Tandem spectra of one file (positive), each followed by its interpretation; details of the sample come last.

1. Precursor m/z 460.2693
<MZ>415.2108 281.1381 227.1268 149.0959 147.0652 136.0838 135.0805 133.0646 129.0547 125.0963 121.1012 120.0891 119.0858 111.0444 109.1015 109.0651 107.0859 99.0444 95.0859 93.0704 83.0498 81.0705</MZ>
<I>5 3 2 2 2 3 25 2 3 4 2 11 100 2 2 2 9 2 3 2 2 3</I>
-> Level 4: C26H34O6 | [M+NH4]+. Elutes at 294 s.

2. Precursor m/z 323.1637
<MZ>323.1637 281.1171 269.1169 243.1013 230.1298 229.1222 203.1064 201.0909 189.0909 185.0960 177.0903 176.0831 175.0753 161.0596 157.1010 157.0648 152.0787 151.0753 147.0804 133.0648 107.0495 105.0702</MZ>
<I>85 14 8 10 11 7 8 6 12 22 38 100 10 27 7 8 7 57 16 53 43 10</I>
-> The ion is best explained as C21H23O3+. Elutes at 298 s.

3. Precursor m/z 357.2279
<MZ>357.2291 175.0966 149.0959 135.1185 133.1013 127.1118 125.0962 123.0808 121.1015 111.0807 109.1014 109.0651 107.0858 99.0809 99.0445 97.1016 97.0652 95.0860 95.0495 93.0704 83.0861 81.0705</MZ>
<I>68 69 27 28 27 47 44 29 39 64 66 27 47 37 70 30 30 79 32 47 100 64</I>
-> Level 4: C19H33O6+. Elutes at 299 s.

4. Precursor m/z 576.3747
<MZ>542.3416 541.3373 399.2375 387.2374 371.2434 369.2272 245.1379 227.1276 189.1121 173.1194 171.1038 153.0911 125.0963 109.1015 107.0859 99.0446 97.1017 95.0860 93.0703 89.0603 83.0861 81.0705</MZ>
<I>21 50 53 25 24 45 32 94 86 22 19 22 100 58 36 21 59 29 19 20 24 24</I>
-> Composition C29H54NO10+; not identified further. Confidence 0.96. Elutes at 300 s.

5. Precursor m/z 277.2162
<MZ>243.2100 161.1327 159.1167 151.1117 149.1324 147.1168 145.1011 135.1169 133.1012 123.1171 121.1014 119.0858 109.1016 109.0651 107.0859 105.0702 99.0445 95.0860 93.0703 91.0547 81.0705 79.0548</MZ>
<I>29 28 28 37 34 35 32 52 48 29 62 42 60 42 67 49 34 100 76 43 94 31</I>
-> Unknown. Elutes at 302 s.

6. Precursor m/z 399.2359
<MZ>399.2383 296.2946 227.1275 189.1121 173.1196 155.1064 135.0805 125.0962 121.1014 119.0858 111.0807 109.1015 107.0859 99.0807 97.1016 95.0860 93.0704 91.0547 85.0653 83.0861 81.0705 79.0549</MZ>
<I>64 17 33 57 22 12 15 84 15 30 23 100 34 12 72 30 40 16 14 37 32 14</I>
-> Composition C21H35O7+; not identified further. May be an in-source fragment. Confidence 0.94. Elutes at 302 s.

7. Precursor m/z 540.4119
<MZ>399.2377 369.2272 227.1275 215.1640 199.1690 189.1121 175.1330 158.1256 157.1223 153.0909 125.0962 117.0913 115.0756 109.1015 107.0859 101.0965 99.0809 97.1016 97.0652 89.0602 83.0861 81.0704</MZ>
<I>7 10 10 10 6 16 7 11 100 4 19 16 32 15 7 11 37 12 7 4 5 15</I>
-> Ion C27H58NO9+, likely [M+NH4]+ of C27H54O9; structure open. Class: Organooxygen compounds. Confidence 0.91. Elutes at 304 s.
Possible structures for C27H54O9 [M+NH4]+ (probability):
- C=CCOCC(C)OCC(C)OCC(C)OCC(C)OCC(C)OCC(C)OCC(C)OCC(C)O (in silico): 0.20
- not listed: 0.80

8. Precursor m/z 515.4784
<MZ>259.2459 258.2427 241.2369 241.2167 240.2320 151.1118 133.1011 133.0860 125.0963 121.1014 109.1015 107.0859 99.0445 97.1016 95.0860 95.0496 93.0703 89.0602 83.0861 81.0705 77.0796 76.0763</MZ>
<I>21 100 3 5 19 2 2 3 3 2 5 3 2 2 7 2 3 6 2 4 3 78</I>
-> Composition C30H63N2O4+; not identified further. Confidence 0.94. Elutes at 305 s.

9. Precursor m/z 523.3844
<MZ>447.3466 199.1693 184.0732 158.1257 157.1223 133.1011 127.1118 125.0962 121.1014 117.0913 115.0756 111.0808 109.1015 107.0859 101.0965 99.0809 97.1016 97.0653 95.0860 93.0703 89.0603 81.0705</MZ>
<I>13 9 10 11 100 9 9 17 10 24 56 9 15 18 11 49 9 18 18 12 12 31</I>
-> Composition C27H55O9+; not identified further. This ion alone may not settle the call. Confidence 0.96. Elutes at 305 s.

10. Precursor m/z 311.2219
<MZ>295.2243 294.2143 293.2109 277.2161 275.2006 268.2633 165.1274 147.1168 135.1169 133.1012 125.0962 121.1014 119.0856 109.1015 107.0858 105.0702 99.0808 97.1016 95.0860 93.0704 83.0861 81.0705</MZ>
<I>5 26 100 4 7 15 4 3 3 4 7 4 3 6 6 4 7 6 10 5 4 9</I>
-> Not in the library, but it fragments like FA 18:2;O offset by +13.9793 = +O -H2. Ion C18H31O4+, neutral C18H30O4. Treat the relationship as a lead only. Elutes at 308 s.

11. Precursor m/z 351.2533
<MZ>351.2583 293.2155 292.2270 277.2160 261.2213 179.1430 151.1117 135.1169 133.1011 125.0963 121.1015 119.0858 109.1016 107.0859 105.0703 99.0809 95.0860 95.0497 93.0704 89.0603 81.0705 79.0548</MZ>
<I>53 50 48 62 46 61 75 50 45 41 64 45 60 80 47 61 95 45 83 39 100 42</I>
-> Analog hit: FA 18:3;O | [M+H]+ | delta +56.0262 | +C3H4O. Ion C21H35O4+, neutral C21H34O4. The formula is firmer than the structure. Elutes at 308 s.

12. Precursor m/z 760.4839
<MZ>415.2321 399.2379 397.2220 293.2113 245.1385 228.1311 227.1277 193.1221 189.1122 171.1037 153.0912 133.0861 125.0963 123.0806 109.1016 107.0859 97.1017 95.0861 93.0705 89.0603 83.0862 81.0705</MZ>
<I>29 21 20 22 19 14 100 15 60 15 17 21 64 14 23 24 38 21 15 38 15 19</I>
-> Ion C39H70NO13+, likely [M+NH4]+ of C39H66O13; structure open. Confidence 0.95. Elutes at 310 s.

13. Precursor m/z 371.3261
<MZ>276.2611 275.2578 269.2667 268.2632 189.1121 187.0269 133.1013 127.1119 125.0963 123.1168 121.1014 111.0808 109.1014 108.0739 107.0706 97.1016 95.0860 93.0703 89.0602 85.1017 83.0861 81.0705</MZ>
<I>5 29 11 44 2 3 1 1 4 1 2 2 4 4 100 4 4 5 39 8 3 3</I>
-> Composition C21H43N2O3+; not identified further. Confidence 0.98. Elutes at 312 s.
Possible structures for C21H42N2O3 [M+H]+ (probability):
- Myristamidopropyl betaine, CCCCCCCCCCCCCC(=O)NCCC[N+](C)(C)CC(=O)[O-]: 0.30
- not listed: 0.70

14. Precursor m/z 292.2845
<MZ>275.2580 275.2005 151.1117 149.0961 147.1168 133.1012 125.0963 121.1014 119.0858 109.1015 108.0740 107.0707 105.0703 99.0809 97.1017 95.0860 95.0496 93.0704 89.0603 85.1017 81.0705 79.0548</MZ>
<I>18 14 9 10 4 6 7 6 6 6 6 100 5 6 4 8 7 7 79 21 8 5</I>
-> Composition C16H38NO3+; not identified further. Class: Organooxygen compounds. Confidence 0.99. Elutes at 314 s.
Possible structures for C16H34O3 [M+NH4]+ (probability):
- 2-(2-dodecoxyethoxy)ethanol, CCCCCCCCCCCCOCCOCCO: 0.53
- 2-[2-(10-methylundecoxy)ethoxy]ethanol, CC(C)CCCCCCCCCOCCOCCO: 0.04
- 2-[2-(9-methylundecoxy)ethoxy]ethanol, CCC(C)CCCCCCCCOCCOCCO: 0.03
- not listed: 0.40

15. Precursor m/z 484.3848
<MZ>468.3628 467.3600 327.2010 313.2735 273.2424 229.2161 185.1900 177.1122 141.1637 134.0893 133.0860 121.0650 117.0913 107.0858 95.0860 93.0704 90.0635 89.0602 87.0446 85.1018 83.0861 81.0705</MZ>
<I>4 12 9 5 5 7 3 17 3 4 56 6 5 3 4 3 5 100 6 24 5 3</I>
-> Ion C24H54NO8+, likely [M+NH4]+ of C24H50O8; structure open. Class: Organooxygen compounds. Confidence 0.99. Elutes at 314 s.
Possible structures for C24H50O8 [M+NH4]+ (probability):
- CCCCCCCCCCOCCOCCOCCOCCOCCOCCOCCO: 0.50
- not listed: 0.50

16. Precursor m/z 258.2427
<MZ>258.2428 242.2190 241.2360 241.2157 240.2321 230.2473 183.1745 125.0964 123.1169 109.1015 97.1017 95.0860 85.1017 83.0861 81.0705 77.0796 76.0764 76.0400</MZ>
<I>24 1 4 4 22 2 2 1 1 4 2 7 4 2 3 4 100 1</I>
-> Level 2: Lauric isopropanolamide | C15H31NO2 | [M+H]+ | CCCCCCCCCCCC(=O)NCC(C)O Chain isomers are possible. Belongs to Lipids and lipid-like molecules / Fatty Acyls. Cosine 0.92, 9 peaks. Elutes at 315 s.

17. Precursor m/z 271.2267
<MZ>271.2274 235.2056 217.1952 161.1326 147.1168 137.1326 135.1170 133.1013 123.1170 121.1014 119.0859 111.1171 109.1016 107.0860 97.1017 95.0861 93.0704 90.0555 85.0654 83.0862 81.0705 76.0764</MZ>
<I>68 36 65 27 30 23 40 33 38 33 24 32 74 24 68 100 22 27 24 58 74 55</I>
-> Ion C16H31O3+, likely [M+H]+ of C16H30O3; structure open. Confidence 0.92. Elutes at 315 s.

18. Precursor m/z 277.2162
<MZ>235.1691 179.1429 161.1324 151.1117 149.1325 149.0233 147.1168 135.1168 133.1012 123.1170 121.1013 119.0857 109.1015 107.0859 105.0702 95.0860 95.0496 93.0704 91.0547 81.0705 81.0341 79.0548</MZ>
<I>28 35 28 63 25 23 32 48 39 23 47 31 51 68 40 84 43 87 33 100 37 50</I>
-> Unknown. Elutes at 320 s.

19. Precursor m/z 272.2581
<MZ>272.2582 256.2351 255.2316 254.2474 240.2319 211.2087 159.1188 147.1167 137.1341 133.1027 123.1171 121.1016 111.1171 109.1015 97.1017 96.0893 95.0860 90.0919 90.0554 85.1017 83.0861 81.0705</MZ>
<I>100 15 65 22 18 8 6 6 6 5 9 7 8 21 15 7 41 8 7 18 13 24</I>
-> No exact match. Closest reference: Heptadecanoyl Ethanolamide, CCCCCCCCCCCCCCCCC(=O)NCCO ([M+H]+ 314.3054), shifted by -42.0470 (-C3H6). So [M+H]+ of C16H33NO2. The formula is firmer than the structure. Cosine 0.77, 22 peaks. Elutes at 320 s.

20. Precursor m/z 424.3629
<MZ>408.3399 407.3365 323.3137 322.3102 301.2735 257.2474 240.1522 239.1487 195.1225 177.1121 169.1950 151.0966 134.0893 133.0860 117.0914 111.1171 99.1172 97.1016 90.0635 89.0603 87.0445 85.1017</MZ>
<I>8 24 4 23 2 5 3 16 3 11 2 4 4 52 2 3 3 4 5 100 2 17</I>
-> Composition C22H50NO6+; not identified further. Class: Organooxygen compounds. Confidence 1.00. Elutes at 321 s.

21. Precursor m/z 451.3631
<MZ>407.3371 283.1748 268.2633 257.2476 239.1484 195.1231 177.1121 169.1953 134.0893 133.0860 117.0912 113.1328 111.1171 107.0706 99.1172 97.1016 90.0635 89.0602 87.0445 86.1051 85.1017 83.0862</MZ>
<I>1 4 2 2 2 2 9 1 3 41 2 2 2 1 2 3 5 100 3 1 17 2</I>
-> Composition C24H51O7+; not identified further. Class: Organooxygen compounds. Confidence 1.00. Elutes at 322 s.

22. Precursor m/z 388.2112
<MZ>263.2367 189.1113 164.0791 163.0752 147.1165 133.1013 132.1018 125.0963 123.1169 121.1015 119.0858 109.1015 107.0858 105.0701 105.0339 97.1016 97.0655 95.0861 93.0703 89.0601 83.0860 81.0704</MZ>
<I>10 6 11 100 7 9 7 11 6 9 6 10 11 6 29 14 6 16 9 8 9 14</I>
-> Composition C22H30NO5+; not identified further. Confidence 0.98. Elutes at 322 s.

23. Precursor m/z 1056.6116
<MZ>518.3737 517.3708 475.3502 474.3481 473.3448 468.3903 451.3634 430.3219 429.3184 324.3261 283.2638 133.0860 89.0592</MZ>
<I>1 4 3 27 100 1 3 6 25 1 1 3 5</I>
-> No annotation. Elutes at 323 s.

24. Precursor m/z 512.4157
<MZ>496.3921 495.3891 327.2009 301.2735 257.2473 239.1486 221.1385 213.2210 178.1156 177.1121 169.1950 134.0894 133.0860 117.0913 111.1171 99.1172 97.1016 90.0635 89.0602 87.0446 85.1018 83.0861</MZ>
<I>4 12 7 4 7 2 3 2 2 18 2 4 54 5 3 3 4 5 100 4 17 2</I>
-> Composition C26H58NO8+; not identified further. Class: Organooxygen compounds. Confidence 0.99. Elutes at 324 s.

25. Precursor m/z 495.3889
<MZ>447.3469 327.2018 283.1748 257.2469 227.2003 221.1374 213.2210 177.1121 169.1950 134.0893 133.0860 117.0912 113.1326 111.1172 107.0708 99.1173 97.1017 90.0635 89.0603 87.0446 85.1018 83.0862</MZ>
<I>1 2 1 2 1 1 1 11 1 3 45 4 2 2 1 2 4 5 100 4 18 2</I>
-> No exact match. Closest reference: Laureth-5, CCCCCCCCCCCCOCCOCCOCCOCCOCCO ([M+H]+ 407.3367), shifted by +88.0524 (+C4H8O2). So [M+H]+ of C26H54O8. Treat the relationship as a lead only. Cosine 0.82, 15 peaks. Elutes at 324 s.

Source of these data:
Sample origin: Homo sapiens
Instrument: Q Exactive
Preparation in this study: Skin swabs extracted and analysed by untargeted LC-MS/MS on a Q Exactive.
Material: skin swab
Study: MS Person Group 2
